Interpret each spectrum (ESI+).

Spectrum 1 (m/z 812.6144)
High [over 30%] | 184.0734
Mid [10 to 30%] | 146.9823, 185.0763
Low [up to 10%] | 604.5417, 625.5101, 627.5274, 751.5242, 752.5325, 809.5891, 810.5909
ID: C46H87NO8P+; most likely C46H86NO8P as [M+H]+. No structure assigned. Class: Glycerophospholipids. Confidence 0.94. Retention time: 314 s.
Annotated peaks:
- 184.0734 C5H15NO4P+

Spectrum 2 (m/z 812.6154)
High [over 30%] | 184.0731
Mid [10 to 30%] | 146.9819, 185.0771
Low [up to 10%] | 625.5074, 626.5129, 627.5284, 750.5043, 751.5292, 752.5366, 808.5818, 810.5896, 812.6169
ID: C46H87NO8P+; most likely C46H86NO8P as [M+H]+. No structure assigned. Class: Glycerophospholipids. Confidence 0.94. Retention time: 430 s.
Annotated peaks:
- 812.6169 C46H87NO8P+ precursor
- 627.5284 C41H71O4+ (C5H16NO4P lost)
- 184.0731 C5H15NO4P+

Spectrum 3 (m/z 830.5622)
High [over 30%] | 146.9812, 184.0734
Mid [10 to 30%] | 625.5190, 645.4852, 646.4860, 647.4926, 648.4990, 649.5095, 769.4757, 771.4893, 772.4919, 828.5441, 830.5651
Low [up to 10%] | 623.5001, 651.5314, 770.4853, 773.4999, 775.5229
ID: Ion formula C46H82NNaO8P+; adduct and structure open. Class: Glycerophospholipids. Confidence 0.94. Retention time: 366 s.
Annotated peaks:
- 830.5651 C46H82NNaO8P+ precursor
- 772.4919 C42H72NNaO8P+ (C4H10 lost)
- 771.4893 C43H73NaO8P+ (C3H9N lost)
- 146.9812 C2H5NaO4P+

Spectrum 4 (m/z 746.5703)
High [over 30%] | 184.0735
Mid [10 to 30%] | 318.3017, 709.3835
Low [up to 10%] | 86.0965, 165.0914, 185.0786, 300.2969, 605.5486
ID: Ion formula C41H81NO8P+; adduct and structure open. Class: Glycerophospholipids. Confidence 0.98. Retention time: 443 s.
Annotated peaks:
- 605.5486 C39H73O4+ (C2H8NO4P lost)
- 318.3017 C18H40NO3+
- 184.0735 C5H15NO4P+
- 165.0914 C10H13O2+

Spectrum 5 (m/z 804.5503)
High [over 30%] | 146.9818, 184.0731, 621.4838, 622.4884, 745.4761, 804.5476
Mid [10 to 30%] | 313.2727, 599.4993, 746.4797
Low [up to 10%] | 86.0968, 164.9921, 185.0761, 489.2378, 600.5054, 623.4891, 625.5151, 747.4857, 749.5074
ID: Ion formula C44H80NNaO8P+; adduct and structure open. Class: Glycerophospholipids. Confidence 0.98. Retention time: 373 s.
Annotated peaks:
- 804.5476 C44H80NNaO8P+ precursor
- 745.4761 C41H71NaO8P+ (C3H9N lost)
- 489.2378 C25H39NaO6P+
- 313.2727 C19H37O3+
- 164.9921 C2H7NaO5P+
- 146.9818 C2H5NaO4P+
- 86.0968 C5H12N+

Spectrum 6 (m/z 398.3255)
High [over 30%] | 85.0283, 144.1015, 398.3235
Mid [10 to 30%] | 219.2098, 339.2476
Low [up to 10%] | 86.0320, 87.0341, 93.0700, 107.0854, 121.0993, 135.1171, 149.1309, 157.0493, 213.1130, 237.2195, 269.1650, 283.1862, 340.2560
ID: Ion formula C23H44NO4+; adduct and structure open. Class: Fatty Acyls. Confidence 1.00. Retention time: 232 s.
Annotated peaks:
- 398.3235 C23H44NO4+ precursor
- 237.2195 C16H29O+ (C7H15NO3 lost)
- 219.2098 C16H27+ (C7H17NO4 lost)
- 213.1130 C11H17O4+ (C12H27N lost)
- 157.0493 C7H9O4+
- 149.1309 C11H17+
- 144.1015 C7H14NO2+
- 135.1171 C10H15+
- 107.0854 C8H11+
- 93.0700 C7H9+
- 85.0283 C4H5O2+

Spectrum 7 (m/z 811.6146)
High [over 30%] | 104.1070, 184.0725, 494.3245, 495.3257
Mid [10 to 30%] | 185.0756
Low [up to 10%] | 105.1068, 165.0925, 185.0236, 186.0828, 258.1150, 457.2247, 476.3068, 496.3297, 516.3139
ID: No annotation. Retention time: 196 s.

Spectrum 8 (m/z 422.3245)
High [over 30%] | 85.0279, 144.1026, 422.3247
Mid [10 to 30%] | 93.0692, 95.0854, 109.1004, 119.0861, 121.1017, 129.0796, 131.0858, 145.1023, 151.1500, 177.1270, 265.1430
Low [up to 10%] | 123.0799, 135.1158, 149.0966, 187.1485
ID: Ion formula C25H44NO4+; adduct and structure open. Class: Fatty Acyls. Confidence 0.98. Retention time: 228 s.
Annotated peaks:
- 422.3247 C25H44NO4+ precursor
- 265.1430 C15H21O4+ (C10H23N lost)
- 187.1485 C14H19+
- 177.1270 C12H17O+
- 149.0966 C10H13O+
- 144.1026 C7H14NO2+
- 135.1158 C10H15+
- 131.0858 C10H11+
- 123.0799 C8H11O+
- 121.1017 C9H13+
- 119.0861 C9H11+
- 109.1004 C8H13+
- 95.0854 C7H11+
- 93.0692 C7H9+
- 85.0279 C4H5O2+

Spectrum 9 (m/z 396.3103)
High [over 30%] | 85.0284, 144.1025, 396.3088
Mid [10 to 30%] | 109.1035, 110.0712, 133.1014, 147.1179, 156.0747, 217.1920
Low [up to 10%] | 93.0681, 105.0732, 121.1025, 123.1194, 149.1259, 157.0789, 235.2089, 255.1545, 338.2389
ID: Ion formula C23H42NO4+; adduct and structure open. Confidence 0.96. Retention time: 211 s.
Annotated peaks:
- 396.3088 C23H42NO4+ precursor
- 144.1025 C7H14NO2+
- 133.1014 C10H13+
- 85.0284 C4H5O2+

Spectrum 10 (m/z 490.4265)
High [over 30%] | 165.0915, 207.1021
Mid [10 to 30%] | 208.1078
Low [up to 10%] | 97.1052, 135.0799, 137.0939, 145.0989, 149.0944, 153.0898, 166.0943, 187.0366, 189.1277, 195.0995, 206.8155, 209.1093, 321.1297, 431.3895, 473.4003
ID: Tentative: alpha-TOCHOPHERYL ACETATE (C31H52O3, [M+NH4]+), CC(=O)Oc1c(C)c(C)c2c(c1C)CCC(C)(CCCC(C)CCCC(C)CCCC(C)C)O2, or a close isomer. Chain isomers are possible. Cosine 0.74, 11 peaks. Retention time: 466 s.
Annotated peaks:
- 431.3895 C29H51O2+ (C2H5NO lost)
- 207.1021 C12H15O3+
- 189.1277 C13H17O+
- 165.0915 C10H13O2+
- 153.0898 C9H13O2+
- 135.0799 C9H11O+

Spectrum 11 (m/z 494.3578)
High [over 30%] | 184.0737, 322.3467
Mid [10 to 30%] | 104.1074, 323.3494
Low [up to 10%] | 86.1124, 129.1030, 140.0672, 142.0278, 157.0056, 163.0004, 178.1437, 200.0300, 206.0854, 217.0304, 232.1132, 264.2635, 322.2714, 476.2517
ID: C25H53NO6P+; most likely C25H52NO6P as [M+H]+. No structure assigned. Class: Glycerophospholipids. Confidence 0.91. Retention time: 322 s.
Annotated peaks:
- 322.3467 C22H44N+ (C3H9O6P lost)
- 200.0300 C4H11NO6P+
- 184.0737 C5H15NO4P+
- 178.1437 C8H20NO3+
- 157.0056 C6H6O3P+
- 104.1074 C5H14NO+

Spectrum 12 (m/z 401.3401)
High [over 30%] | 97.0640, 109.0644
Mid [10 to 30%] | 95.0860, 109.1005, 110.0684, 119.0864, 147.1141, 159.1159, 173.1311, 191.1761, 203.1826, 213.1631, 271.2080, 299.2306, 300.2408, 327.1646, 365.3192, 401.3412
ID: Ion formula C27H45O2+; adduct and structure open. Class: Steroids and steroid derivatives. Confidence 0.99. Retention time: 345 s.
Structure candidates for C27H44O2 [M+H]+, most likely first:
- 7-alpha-hydroxy-4-cholesten-3-one, CC(C)CCCC(C)C1CCC2C3C(O)CC4=CC(=O)CCC4(C)C3CCC12C 0.23
- CC(C)CCCC(C)C1(O)CCC2C3CCC4=CC(=O)CCC4(C)C3CCC21C 0.08
- CC(C)CCC(O)C(C)C1CCC2C3CCC4=CC(=O)CCC4(C)C3CCC12C 0.07
- something else 0.62
Annotated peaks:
- 401.3412 C27H45O2+ precursor
- 365.3192 C27H41+ (2 H2O lost)
- 213.1631 C16H21+ (C11H24O2 lost)
- 173.1311 C13H17+
- 159.1159 C12H15+
- 109.1005 C8H13+
- 109.0644 C7H9O+
- 97.0640 C6H9O+
- 95.0860 C7H11+

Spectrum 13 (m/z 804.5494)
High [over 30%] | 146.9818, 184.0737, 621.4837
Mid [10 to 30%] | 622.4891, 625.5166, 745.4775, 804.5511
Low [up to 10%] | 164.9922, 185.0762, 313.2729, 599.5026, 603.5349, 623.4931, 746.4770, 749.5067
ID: Ion formula C44H80NNaO8P+; adduct and structure open. Class: Glycerophospholipids. Confidence 0.98. Retention time: 342 s.
Annotated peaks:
- 804.5511 C44H80NNaO8P+ precursor
- 745.4775 C41H71NaO8P+ (C3H9N lost)
- 313.2729 C19H37O3+
- 164.9922 C2H7NaO5P+
- 146.9818 C2H5NaO4P+

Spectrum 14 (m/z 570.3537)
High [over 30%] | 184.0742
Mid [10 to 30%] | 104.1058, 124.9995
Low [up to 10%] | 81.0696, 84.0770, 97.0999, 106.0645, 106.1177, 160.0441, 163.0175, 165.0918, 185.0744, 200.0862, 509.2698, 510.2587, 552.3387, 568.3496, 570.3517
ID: Lipid: LPC 22:5 (C30H52NO7P, [M+H]+). Retention time: 223 s.
Annotated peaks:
- 184.0742 C12H10NO+
- 124.9995 C2H6O4P+
- 106.0645 C7H8N+
- 104.1058 C5H14NO+

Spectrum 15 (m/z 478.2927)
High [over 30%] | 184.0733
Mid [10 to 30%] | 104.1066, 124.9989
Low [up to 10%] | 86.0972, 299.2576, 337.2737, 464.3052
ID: Ion formula C23H45NO7P+; adduct and structure open. Class: Glycerophospholipids. Confidence 1.00. Retention time: 196 s.
Annotated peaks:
- 337.2737 C21H37O3+ (C2H8NO4P lost)
- 299.2576 C18H35O3+ (C5H10NO4P lost)
- 184.0733 C5H15NO4P+
- 124.9989 C2H6O4P+
- 104.1066 C5H14NO+
- 86.0972 C5H12N+

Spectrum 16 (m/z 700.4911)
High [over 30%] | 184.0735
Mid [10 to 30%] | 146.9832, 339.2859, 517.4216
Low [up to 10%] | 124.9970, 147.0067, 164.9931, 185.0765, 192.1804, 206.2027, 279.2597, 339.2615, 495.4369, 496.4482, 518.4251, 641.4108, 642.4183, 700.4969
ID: Lipid PC 30:3 (C38H70NO8P, [M+H]+); chains and positions are not fixed. Confidence 0.90. Retention time: 374 s.
Annotated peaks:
- 700.4969 C38H71NO8P+ precursor
- 517.4216 C33H57O4+ (C5H14NO4P lost)
- 496.4482 C34H58NO+
- 495.4369 C31H59O4+
- 339.2859 C21H39O3+
- 184.0735 C5H15NO4P+
- 164.9931 C4H6O5P+
- 146.9832 C4H4O4P+

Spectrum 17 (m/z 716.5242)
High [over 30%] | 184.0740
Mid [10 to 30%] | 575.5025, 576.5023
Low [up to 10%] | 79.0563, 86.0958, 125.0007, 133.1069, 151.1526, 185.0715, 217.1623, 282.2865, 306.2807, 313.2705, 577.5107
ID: Ion formula C39H75NO8P+; adduct and structure open. Class: Glycerophospholipids. Confidence 1.00. Retention time: 333 s.
Annotated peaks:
- 575.5025 C37H67O4+ (C2H8NO4P lost)
- 313.2705 C19H37O3+

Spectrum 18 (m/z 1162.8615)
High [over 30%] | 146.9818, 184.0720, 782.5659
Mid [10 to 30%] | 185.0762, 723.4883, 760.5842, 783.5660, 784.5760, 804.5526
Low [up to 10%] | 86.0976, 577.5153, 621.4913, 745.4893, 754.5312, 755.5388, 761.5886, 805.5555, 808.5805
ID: No annotation. Retention time: 363 s.

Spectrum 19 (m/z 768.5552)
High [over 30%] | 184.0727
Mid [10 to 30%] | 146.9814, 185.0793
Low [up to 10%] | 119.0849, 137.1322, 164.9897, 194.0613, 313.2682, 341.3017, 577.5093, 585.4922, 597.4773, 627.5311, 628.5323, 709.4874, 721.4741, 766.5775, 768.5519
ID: Ion formula C43H79NO8P+; adduct and structure open. Class: Glycerophospholipids. Confidence 0.97. Retention time: 473 s.
Annotated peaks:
- 768.5519 C43H79NO8P+ precursor
- 627.5311 C41H71O4+ (C2H8NO4P lost)
- 341.3017 C21H41O3+
- 185.0793 C9H13O4+
- 184.0727 C5H15NO4P+
- 137.1322 C10H17+
- 119.0849 C9H11+

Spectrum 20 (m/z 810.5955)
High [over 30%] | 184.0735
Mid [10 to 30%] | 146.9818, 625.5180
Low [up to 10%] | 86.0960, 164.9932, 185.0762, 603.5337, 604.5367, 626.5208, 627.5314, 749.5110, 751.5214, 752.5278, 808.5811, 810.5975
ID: C46H85NO8P+; most likely C46H84NO8P as [M+H]+. No structure assigned. Class: Glycerophospholipids. Confidence 0.97. Retention time: 346 s.
Annotated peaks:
- 810.5975 C46H85NO8P+ precursor
- 627.5314 C41H71O4+ (C5H14NO4P lost)
- 603.5337 C39H71O4+
- 184.0735 C5H15NO4P+

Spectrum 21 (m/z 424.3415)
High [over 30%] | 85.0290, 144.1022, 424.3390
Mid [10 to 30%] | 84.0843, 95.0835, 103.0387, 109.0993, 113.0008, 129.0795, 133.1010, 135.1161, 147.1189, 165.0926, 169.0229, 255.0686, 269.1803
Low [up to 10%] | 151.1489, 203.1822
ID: Ion formula C25H46NO4+; adduct and structure open. Class: Fatty Acyls. Confidence 0.95. Retention time: 249 s.
Annotated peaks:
- 424.3390 C25H46NO4+ precursor
- 144.1022 C7H14NO2+
- 135.1161 C10H15+
- 133.1010 C10H13+
- 103.0387 C4H7O3+
- 85.0290 C4H5O2+

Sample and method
Source: Mus musculus
MS platform: impact
Material: feces
Genotype: ApoE knockout
Study: ApoE-Knockout Mice Hypoxia Antibiotics
Keywords: Fecal, Mouse, Hypoxia
